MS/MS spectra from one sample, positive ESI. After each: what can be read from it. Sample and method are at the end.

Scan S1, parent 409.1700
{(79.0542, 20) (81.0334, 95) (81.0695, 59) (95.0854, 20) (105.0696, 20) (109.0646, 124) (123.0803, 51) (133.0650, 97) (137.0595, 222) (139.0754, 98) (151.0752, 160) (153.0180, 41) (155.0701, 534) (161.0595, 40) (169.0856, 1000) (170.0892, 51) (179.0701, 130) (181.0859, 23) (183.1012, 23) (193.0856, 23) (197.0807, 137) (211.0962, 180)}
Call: Composition C17H29O11+; not identified further. (p = 0.97). Retention 2.6 min.
Peak assignments: m/z 81.0334 C5H5O+; m/z 81.0695 C6H9+; m/z 109.0646 C7H9O+; m/z 123.0803 C8H11O+; m/z 133.0650 C9H9O+; m/z 137.0595 C8H9O2+; m/z 139.0754 C8H11O2+; m/z 151.0752 C9H11O2+; m/z 153.0180 C7H5O4+; m/z 155.0701 C8H11O3+; m/z 161.0595 C10H9O2+; m/z 169.0856 C9H13O3+; m/z 179.0701 C10H11O3+; m/z 197.0807 C10H13O4+; m/z 211.0962 C11H15O4+

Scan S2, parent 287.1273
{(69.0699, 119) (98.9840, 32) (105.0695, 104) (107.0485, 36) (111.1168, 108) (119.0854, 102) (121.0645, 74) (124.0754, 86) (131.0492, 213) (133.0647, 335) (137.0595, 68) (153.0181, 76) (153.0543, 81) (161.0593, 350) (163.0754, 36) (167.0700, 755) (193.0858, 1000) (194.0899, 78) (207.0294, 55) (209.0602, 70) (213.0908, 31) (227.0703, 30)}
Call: Ion C17H19O4+, likely [M+H]+ of C17H18O4; structure open. (p = 0.93). Retention 2.6 min.
Peak assignments: m/z 69.0699 C5H9+; m/z 105.0695 C8H9+; m/z 119.0854 C9H11+; m/z 121.0645 C8H9O+; m/z 131.0492 C9H7O+; m/z 133.0647 C9H9O+; m/z 137.0595 C8H9O2+; m/z 153.0181 C7H5O4+; m/z 153.0543 C8H9O3+; m/z 161.0593 C10H9O2+; m/z 167.0700 C9H11O3+; m/z 193.0858 C11H13O3+; m/z 209.0602 C14H9O2+

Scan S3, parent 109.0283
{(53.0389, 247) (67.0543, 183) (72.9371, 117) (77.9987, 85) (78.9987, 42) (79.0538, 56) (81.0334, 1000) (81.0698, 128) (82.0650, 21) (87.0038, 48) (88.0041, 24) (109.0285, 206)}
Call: Composition C6H5O2+; not identified further. (p = 1.00). Retention 2.6 min.
Peak assignments: m/z 53.0389 C4H5+; m/z 81.0334 C5H5O+; m/z 109.0285 C6H5O2+ (precursor)
Structure candidates, most likely first: 5-Hydroxymethyl-2-furancarboxaldehyde, O=Cc1ccc(CO)o1 as [M+H-H2O]+, p=0.09; pyrylium-3-carbaldehyde, O=Cc1ccc[o+]c1 as [M]+, p=0.04; 1,4-benzoquinone, O=C1C=CC(=O)C=C1 as [M+H]+, p=0.04; 4-oxohexa-2,5-dienoic acid, C=CC(=O)C=CC(=O)O as [M+H-H2O]+, p=0.04; not listed, p=0.79

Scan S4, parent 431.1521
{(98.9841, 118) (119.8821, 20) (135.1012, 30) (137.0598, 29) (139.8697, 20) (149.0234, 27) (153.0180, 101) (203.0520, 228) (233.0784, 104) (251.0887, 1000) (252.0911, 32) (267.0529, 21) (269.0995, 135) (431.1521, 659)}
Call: Ion C17H28NaO11+, likely [M+Na]+ of C17H28O11; structure open. (p = 0.97). Retention 2.6 min.
Peak assignments: m/z 153.0180 C7H5O4+; m/z 203.0520 C6H12NaO6+; m/z 233.0784 C11H14NaO4+; m/z 251.0887 C11H16NaO5+; m/z 269.0995 C11H18NaO6+; m/z 431.1521 C17H28NaO11+ (precursor)

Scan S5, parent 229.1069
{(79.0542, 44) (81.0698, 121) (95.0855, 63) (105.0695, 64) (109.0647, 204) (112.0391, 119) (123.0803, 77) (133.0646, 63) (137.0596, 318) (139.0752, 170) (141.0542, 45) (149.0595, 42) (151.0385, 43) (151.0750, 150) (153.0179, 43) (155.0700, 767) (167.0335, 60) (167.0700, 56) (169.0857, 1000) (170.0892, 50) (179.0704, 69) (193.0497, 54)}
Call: Ion C11H17O5+, likely [M+H]+ of C11H16O5; structure open. (p = 0.97). Retention 2.6 min.
Peak assignments: m/z 79.0542 C6H7+; m/z 81.0698 C6H9+; m/z 95.0855 C7H11+; m/z 105.0695 C8H9+; m/z 109.0647 C7H9O+; m/z 123.0803 C8H11O+; m/z 133.0646 C9H9O+; m/z 137.0596 C8H9O2+; m/z 139.0752 C8H11O2+; m/z 141.0542 C7H9O3+; m/z 149.0595 C9H9O2+; m/z 151.0385 C8H7O3+; m/z 151.0750 C9H11O2+; m/z 155.0700 C8H11O3+; m/z 167.0335 C8H7O4+; m/z 167.0700 C9H11O3+; m/z 169.0857 C9H13O3+; m/z 179.0704 C10H11O3+

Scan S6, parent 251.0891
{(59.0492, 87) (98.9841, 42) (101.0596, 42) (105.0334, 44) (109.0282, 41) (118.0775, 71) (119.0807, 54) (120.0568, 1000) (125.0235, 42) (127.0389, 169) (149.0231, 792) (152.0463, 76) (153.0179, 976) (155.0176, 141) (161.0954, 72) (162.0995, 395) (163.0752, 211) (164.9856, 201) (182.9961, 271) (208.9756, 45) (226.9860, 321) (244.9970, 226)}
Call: Ion C11H16NaO5+, likely [M+Na]+ of C11H16O5; structure open. This ion alone may not settle the call. (p = 0.91). Retention 2.7 min.
Peak assignments: m/z 59.0492 C3H7O+; m/z 101.0596 C5H9O2+; m/z 105.0334 C7H5O+; m/z 109.0282 C6H5O2+; m/z 120.0568 C8H8O+•; m/z 125.0235 C6H5O3+; m/z 127.0389 C6H7O3+; m/z 149.0231 C8H5O3+; m/z 153.0179 C7H5O4+; m/z 163.0752 C10H11O2+

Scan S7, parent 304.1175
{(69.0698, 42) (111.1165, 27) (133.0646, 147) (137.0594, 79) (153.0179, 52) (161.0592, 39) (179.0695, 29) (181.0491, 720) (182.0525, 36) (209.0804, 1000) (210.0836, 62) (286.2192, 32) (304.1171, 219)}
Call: Ion formula probably C16H18NO5+. This ion alone may not settle the call. (p = 0.77). Retention 2.7 min.
Peak assignments: m/z 69.0698 C5H9+; m/z 133.0646 C9H9O+; m/z 137.0594 C8H9O2+; m/z 153.0179 C7H5O4+; m/z 181.0491 C9H9O4+; m/z 209.0804 C11H13O4+; m/z 304.1171 C16H18NO5+ (precursor)

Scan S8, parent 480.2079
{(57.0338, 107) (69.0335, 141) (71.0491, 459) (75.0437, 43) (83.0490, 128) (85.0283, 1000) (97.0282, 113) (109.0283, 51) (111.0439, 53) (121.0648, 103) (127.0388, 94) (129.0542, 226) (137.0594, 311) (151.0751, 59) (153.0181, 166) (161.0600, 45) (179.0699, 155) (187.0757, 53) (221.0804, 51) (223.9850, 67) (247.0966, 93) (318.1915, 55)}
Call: Tentative: Verbasoside (C20H30O12, [M+NH4]+), CC1OC(OC2C(O)C(CO)OC(OCCc3ccc(O)c(O)c3)C2O)C(O)C(O)C1O, or a close isomer. Retention 2.7 min.
Peak assignments: m/z 69.0335 C4H5O+; m/z 71.0491 C4H7O+; m/z 75.0437 C3H7O2+; m/z 83.0490 C5H7O+; m/z 85.0283 C4H5O2+; m/z 97.0282 C5H5O2+; m/z 111.0439 C6H7O2+; m/z 127.0388 C6H7O3+; m/z 129.0542 C6H9O3+; m/z 137.0594 C8H9O2+; m/z 179.0699 C10H11O3+; m/z 221.0804 C12H13O4+; m/z 247.0966 C14H15O4+

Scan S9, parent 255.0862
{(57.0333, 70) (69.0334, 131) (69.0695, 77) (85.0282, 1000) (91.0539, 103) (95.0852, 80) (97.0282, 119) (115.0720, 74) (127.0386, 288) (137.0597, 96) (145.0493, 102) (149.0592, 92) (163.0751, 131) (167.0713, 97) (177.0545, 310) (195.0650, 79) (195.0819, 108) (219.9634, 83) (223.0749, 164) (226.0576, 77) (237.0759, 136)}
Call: Arbutin, OCC1OC(Oc2ccc(O)cc2)C(O)C(O)C1O or a close isomer (C12H16O7, [M+H-H2O]+). (p = 0.93). Retention 2.7 min.
Peak assignments: m/z 57.0333 C3H5O+; m/z 69.0334 C4H5O+; m/z 69.0695 C5H9+; m/z 85.0282 C4H5O2+; m/z 91.0539 C7H7+; m/z 95.0852 C7H11+; m/z 97.0282 C5H5O2+; m/z 127.0386 C6H7O3+; m/z 137.0597 C8H9O2+; m/z 145.0493 C6H9O4+; m/z 149.0592 C9H9O2+; m/z 163.0751 C10H11O2+; m/z 177.0545 C10H9O3+; m/z 195.0650 C10H11O4+; m/z 237.0759 C12H13O5+
Structure candidates for C12H16O7 [M+H-H2O]+, most likely first: Arbutin, OCC1OC(Oc2ccc(O)cc2)C(O)C(O)C1O, p=0.93; not listed, p=0.07

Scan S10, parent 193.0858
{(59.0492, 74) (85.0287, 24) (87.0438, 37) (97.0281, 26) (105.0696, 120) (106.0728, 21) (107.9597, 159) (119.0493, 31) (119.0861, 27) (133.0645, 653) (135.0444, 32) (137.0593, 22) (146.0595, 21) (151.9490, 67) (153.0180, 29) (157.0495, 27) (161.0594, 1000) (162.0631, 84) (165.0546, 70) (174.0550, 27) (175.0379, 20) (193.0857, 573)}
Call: Composition C11H13O3+; not identified further. (p = 1.00). Retention 2.9 min.
Peak assignments: m/z 59.0492 C3H7O+; m/z 105.0696 C8H9+; m/z 133.0645 C9H9O+; m/z 161.0594 C10H9O2+; m/z 165.0546 C9H9O3+; m/z 193.0857 C11H13O3+ (precursor)

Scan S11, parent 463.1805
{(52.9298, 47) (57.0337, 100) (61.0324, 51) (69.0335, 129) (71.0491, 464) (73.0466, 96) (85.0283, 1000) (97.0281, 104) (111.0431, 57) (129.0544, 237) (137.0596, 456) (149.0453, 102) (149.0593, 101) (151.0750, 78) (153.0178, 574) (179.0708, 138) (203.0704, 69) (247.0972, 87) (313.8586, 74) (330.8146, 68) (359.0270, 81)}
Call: Ion C20H31O12+, likely [M+H]+ of C20H30O12; structure open. Likely class: Organooxygen compounds. (p = 0.98). Retention 2.9 min.
Peak assignments: m/z 57.0337 C3H5O+; m/z 69.0335 C4H5O+; m/z 71.0491 C4H7O+; m/z 85.0283 C4H5O2+; m/z 97.0281 C5H5O2+; m/z 111.0431 C6H7O2+; m/z 129.0544 C6H9O3+; m/z 137.0596 C8H9O2+; m/z 149.0593 C9H9O2+; m/z 151.0750 C9H11O2+; m/z 153.0178 C7H5O4+; m/z 179.0708 C10H11O3+; m/z 203.0704 C12H11O3+

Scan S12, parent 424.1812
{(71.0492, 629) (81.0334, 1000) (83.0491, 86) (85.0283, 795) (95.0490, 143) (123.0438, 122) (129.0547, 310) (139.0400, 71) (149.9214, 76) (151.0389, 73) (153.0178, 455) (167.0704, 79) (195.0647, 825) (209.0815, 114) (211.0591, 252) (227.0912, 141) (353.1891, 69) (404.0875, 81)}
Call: Ion C17H30NO11+, likely [M+NH4]+ of C17H26O11; structure open. (p = 0.99). Retention 2.9 min.
Peak assignments: m/z 71.0492 C4H7O+; m/z 81.0334 C5H5O+; m/z 83.0491 C5H7O+; m/z 85.0283 C4H5O2+; m/z 95.0490 C6H7O+; m/z 123.0438 C7H7O2+; m/z 129.0547 C6H9O3+; m/z 151.0389 C8H7O3+; m/z 153.0178 C7H5O4+; m/z 167.0704 C9H11O3+; m/z 195.0647 C10H11O4+; m/z 209.0815 C11H13O4+; m/z 211.0591 C10H11O5+; m/z 227.0912 C11H15O5+

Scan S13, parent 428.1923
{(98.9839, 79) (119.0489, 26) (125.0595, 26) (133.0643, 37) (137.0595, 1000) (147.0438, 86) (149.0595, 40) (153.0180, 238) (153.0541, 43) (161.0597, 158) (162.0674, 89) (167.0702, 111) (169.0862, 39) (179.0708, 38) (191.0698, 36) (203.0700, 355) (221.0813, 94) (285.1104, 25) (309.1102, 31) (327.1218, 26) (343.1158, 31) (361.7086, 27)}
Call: Ion C20H30NO9+, likely [M+NH4]+ of C20H26O9; structure open. (p = 0.97). Retention 2.9 min.
Peak assignments: m/z 137.0595 C8H9O2+; m/z 147.0438 C9H7O2+; m/z 149.0595 C9H9O2+; m/z 153.0180 C7H5O4+; m/z 153.0541 C8H9O3+; m/z 161.0597 C10H9O2+; m/z 167.0702 C9H11O3+; m/z 203.0700 C12H11O3+; m/z 221.0813 C12H13O4+
Structure candidates for C20H26O9 [M+NH4]+, most likely first: COc1cc(C(O)C(CO)Oc2ccc(C(O)C(O)CO)cc2OC)ccc1O, p=0.49; not listed, p=0.51

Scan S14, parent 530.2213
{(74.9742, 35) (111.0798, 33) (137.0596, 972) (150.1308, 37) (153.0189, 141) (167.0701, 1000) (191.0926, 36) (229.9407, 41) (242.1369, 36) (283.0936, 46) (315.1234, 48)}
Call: Ion C24H36NO12+, likely [M+NH4]+ of C24H32O12; structure open. (p = 0.96). Retention 3.0 min.
Peak assignments: m/z 137.0596 C8H9O2+; m/z 153.0189 C7H5O4+; m/z 167.0701 C9H11O3+; m/z 229.9407 C2NO12+

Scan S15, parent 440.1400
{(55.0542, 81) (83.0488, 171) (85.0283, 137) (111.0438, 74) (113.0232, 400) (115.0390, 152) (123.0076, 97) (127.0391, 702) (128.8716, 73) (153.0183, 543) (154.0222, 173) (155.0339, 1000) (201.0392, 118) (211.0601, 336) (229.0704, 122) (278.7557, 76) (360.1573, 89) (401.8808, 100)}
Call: Precursor ion composition C16H26NO13+; no structure assigned. Retention 3.0 min.
Peak assignments: m/z 55.0542 C4H7+; m/z 83.0488 C5H7O+; m/z 85.0283 C4H5O2+; m/z 111.0438 C6H7O2+; m/z 113.0232 C5H5O3+; m/z 115.0390 C5H7O3+; m/z 127.0391 C6H7O3+; m/z 153.0183 C7H5O4+; m/z 155.0339 C7H7O4+; m/z 201.0392 C8H9O6+; m/z 211.0601 C10H11O5+; m/z 229.0704 C10H13O6+

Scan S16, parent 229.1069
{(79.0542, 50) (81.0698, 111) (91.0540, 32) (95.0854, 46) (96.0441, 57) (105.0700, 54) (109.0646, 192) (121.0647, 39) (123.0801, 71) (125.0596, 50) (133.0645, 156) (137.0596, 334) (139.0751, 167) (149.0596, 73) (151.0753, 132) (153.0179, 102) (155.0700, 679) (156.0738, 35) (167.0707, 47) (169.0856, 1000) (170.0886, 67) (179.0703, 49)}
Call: Ion C11H17O5+, likely [M+H]+ of C11H16O5; structure open. (p = 0.97). Retention 3.0 min.
Peak assignments: m/z 79.0542 C6H7+; m/z 81.0698 C6H9+; m/z 95.0854 C7H11+; m/z 105.0700 C8H9+; m/z 109.0646 C7H9O+; m/z 123.0801 C8H11O+; m/z 125.0596 C7H9O2+; m/z 133.0645 C9H9O+; m/z 137.0596 C8H9O2+; m/z 139.0751 C8H11O2+; m/z 149.0596 C9H9O2+; m/z 151.0753 C9H11O2+; m/z 155.0700 C8H11O3+; m/z 167.0707 C9H11O3+; m/z 169.0856 C9H13O3+; m/z 179.0703 C10H11O3+

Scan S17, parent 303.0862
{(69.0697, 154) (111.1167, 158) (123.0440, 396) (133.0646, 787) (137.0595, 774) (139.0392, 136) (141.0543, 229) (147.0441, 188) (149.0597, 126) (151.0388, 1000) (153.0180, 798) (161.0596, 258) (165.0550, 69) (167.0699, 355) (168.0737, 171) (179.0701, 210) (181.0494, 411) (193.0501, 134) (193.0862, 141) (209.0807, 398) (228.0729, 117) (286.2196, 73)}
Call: Ion C16H15O6+, likely [M+H]+ of C16H14O6; structure open. (p = 0.94). Retention 3.0 min.
Peak assignments: m/z 69.0697 C5H9+; m/z 123.0440 C7H7O2+; m/z 133.0646 C9H9O+; m/z 137.0595 C8H9O2+; m/z 139.0392 C7H7O3+; m/z 141.0543 C7H9O3+; m/z 147.0441 C9H7O2+; m/z 149.0597 C9H9O2+; m/z 151.0388 C8H7O3+; m/z 153.0180 C7H5O4+; m/z 161.0596 C10H9O2+; m/z 165.0550 C9H9O3+; m/z 167.0699 C9H11O3+; m/z 179.0701 C10H11O3+; m/z 181.0494 C9H9O4+; m/z 193.0501 C10H9O4+

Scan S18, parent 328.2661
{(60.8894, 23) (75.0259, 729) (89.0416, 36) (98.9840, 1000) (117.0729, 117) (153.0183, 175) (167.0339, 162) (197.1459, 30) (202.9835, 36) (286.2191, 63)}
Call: Not annotated. Retention 3.1 min.

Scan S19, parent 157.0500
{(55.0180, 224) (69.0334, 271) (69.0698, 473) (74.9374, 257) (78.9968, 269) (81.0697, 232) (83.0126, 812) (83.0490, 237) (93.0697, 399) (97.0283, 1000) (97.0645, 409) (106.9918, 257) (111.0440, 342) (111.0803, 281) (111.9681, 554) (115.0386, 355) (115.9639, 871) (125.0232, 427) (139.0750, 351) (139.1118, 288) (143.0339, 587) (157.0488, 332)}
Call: Ion C7H9O4+, likely [M+H]+ of C7H8O4; structure open. (p = 0.93). Retention 3.2 min.
Peak assignments: m/z 55.0180 C3H3O+; m/z 69.0334 C4H5O+; m/z 69.0698 C5H9+; m/z 83.0126 C4H3O2+; m/z 83.0490 C5H7O+; m/z 97.0283 C5H5O2+; m/z 111.0440 C6H7O2+; m/z 115.0386 C5H7O3+; m/z 125.0232 C6H5O3+; m/z 143.0339 C6H7O4+; m/z 157.0488 C7H9O4+ (precursor)

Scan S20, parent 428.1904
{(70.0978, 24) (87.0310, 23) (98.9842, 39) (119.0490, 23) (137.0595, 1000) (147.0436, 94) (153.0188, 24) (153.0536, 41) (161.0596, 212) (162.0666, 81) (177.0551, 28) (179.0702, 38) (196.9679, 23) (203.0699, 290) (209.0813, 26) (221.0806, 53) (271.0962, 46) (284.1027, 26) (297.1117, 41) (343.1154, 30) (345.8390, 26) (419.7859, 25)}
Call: Ion C20H30NO9+, likely [M+NH4]+ of C20H26O9; structure open. (p = 0.97). Retention 3.2 min.
Peak assignments: m/z 137.0595 C8H9O2+; m/z 147.0436 C9H7O2+; m/z 153.0536 C8H9O3+; m/z 161.0596 C10H9O2+; m/z 203.0699 C12H11O3+; m/z 221.0806 C12H13O4+; m/z 297.1117 C18H17O4+
Structure candidates for C20H26O9 [M+NH4]+, most likely first: COc1cc(C(O)C(CO)Oc2ccc(C(O)C(O)CO)cc2OC)ccc1O, p=0.49; not listed, p=0.51

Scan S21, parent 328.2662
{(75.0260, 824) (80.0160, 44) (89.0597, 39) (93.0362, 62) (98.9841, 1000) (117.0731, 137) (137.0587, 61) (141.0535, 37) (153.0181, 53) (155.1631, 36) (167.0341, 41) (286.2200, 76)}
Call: Not annotated. Retention 3.3 min.

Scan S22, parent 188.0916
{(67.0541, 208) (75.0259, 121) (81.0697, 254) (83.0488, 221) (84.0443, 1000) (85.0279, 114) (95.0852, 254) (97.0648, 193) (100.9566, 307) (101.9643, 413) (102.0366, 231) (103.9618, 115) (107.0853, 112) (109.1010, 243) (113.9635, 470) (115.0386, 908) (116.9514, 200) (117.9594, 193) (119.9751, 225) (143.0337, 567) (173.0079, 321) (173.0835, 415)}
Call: Composition C8H14NO4+; not identified further. (p = 0.91). Retention 3.3 min.
Peak assignments: m/z 67.0541 C5H7+; m/z 81.0697 C6H9+; m/z 83.0488 C5H7O+; m/z 84.0443 C4H6NO+; m/z 85.0279 C4H5O2+; m/z 95.0852 C7H11+; m/z 97.0648 C6H9O+; m/z 115.0386 C5H7O3+; m/z 143.0337 C6H7O4+

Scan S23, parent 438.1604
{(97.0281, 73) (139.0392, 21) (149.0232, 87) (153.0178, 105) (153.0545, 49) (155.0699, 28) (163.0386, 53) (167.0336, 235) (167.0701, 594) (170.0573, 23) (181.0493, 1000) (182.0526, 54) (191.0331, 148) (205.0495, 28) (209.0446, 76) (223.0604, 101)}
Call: Composition C17H28NO12+; not identified further. Likely class: Prenol lipids. (p = 1.00). Retention 3.4 min.
Peak assignments: m/z 97.0281 C5H5O2+; m/z 149.0232 C8H5O3+; m/z 153.0178 C7H5O4+; m/z 153.0545 C8H9O3+; m/z 163.0386 C9H7O3+; m/z 167.0336 C8H7O4+; m/z 167.0701 C9H11O3+; m/z 181.0493 C9H9O4+; m/z 191.0331 C10H7O4+; m/z 209.0446 C10H9O5+; m/z 223.0604 C11H11O5+

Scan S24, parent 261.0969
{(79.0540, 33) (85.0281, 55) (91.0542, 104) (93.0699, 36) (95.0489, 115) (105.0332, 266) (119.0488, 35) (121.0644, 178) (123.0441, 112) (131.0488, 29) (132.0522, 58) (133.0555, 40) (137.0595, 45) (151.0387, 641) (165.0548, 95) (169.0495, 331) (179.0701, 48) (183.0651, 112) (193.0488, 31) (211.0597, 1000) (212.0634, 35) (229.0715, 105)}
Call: Composition C11H17O7+; not identified further. (p = 1.00). Retention 3.5 min.
Peak assignments: m/z 85.0281 C4H5O2+; m/z 91.0542 C7H7+; m/z 95.0489 C6H7O+; m/z 105.0332 C7H5O+; m/z 121.0644 C8H9O+; m/z 123.0441 C7H7O2+; m/z 137.0595 C8H9O2+; m/z 151.0387 C8H7O3+; m/z 165.0548 C9H9O3+; m/z 169.0495 C8H9O4+; m/z 179.0701 C10H11O3+; m/z 183.0651 C9H11O4+; m/z 211.0597 C10H11O5+

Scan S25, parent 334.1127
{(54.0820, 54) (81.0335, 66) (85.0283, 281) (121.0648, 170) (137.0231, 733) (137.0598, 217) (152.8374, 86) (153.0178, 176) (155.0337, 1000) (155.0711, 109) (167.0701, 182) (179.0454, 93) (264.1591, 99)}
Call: Composition C13H20NO9+; not identified further. (p = 0.99). Retention 3.5 min.
Peak assignments: m/z 81.0335 C5H5O+; m/z 85.0283 C4H5O2+; m/z 121.0648 C8H9O+; m/z 137.0231 C7H5O3+; m/z 137.0598 C8H9O2+; m/z 153.0178 C7H5O4+; m/z 155.0337 C7H7O4+; m/z 167.0701 C9H11O3+

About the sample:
The study covers: Bacteria, Fungi
MS platform: Q Exactive Plus
Method: reverse phase LC-MS/MS, Q Exactive Plus
Material: wood shavings extract
Title: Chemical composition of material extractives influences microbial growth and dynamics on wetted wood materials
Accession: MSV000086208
